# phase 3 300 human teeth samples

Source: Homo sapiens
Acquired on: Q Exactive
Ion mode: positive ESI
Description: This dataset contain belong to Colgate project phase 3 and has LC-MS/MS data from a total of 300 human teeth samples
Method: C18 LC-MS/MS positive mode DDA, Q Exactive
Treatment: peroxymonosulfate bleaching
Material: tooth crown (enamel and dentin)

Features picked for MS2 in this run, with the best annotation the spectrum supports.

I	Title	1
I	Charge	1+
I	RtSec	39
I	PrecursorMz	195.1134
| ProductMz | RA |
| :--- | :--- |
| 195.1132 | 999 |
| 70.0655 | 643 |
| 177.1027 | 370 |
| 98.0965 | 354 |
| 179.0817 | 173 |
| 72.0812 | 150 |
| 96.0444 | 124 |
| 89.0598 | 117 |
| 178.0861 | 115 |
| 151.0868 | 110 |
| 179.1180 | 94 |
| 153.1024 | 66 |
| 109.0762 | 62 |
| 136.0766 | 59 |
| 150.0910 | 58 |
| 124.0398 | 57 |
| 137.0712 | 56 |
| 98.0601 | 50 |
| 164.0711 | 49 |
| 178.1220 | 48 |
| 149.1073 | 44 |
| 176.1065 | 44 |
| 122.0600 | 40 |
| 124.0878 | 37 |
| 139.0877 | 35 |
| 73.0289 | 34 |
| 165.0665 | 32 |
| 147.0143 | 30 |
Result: Main product ions: 179.0817 C9H11N2O2+, 177.1027 C10H13N2O+, 98.0965 C6H12N+, 96.0444 C5H6NO+, 72.0812 C4H10N+, 70.0655 C4H8N+. Ion formula C10H15N2O2+; adduct and structure open. Confidence 0.91.

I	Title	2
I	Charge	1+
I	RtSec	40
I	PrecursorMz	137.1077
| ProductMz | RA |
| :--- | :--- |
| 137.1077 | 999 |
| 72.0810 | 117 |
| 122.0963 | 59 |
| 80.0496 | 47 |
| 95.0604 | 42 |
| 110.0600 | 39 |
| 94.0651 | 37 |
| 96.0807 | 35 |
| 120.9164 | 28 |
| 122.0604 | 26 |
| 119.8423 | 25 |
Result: C8H13N2+; most likely C8H12N2 as [M+H]+. No structure assigned. Confidence 0.98.

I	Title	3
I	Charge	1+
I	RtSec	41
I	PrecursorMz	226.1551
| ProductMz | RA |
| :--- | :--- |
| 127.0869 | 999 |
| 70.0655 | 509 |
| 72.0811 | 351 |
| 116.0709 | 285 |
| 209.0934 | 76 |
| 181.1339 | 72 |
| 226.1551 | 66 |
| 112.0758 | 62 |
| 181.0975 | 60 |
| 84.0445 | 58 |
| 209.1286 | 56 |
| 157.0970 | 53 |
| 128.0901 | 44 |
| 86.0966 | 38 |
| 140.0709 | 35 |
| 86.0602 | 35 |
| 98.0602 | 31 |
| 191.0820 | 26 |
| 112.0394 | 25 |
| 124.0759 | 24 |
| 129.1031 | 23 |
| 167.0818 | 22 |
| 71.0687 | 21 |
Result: Assigned ions: 127.0869 C6H11N2O+, 116.0709 C5H10NO2+, 72.0811 C4H10N+, 70.0655 C4H8N+. Ion formula C11H20N3O2+; adduct and structure open. Confidence 0.97.

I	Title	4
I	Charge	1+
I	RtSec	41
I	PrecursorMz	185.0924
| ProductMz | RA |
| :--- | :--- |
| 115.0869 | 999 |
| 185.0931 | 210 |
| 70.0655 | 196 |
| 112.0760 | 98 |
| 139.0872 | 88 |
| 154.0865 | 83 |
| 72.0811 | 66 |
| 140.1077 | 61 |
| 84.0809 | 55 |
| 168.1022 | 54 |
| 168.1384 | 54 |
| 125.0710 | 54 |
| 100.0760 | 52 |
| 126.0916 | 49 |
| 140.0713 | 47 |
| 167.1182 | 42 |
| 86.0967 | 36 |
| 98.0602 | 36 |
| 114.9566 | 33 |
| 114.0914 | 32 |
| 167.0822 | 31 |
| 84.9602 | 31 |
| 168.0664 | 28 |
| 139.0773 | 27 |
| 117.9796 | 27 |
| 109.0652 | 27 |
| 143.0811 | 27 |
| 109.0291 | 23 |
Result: Main product ions: 115.0869 C5H11N2O+, 112.0760 C6H10NO+, 70.0655 C4H8N+. Ion formula C8H13N2O3+; adduct and structure open. Confidence 0.99.

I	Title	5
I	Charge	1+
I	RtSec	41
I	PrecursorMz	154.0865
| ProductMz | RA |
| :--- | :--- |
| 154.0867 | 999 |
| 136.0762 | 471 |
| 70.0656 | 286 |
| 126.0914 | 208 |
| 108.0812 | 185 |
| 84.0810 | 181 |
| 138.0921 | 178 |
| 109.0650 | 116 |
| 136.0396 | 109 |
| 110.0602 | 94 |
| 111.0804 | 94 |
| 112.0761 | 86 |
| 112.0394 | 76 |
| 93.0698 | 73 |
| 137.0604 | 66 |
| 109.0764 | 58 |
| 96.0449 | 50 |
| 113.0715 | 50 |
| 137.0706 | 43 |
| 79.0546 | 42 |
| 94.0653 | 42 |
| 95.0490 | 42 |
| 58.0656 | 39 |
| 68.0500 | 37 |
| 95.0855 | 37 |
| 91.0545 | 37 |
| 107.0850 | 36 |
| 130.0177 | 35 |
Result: Ion formula C8H12NO2+; adduct and structure open. Confidence 1.00.

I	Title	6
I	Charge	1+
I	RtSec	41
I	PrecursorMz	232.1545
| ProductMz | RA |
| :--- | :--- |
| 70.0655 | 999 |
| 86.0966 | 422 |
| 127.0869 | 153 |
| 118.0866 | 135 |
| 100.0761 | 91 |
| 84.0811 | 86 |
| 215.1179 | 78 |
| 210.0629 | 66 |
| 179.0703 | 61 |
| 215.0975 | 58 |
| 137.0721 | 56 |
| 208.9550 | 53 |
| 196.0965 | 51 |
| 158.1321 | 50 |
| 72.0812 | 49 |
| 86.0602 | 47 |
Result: Ion formula C11H22NO4+; adduct and structure open. Confidence 0.99.

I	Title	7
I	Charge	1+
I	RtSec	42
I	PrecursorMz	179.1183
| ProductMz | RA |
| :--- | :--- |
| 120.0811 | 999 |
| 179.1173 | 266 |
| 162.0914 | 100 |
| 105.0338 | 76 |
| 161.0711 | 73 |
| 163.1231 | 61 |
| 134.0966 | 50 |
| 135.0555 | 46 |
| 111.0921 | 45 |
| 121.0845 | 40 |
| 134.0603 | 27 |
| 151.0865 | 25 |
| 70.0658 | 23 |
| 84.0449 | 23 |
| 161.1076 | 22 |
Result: Ion formula C10H15N2O+; adduct and structure open. Confidence 1.00.

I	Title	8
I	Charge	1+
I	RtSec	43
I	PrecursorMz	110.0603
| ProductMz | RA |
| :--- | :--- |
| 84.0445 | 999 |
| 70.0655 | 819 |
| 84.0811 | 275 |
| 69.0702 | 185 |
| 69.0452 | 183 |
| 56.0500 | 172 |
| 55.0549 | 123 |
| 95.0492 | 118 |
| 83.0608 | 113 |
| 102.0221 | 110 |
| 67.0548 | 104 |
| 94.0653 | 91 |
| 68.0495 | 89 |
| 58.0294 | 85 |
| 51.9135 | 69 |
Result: Ion formula C6H8NO+; adduct and structure open. Confidence 1.00.
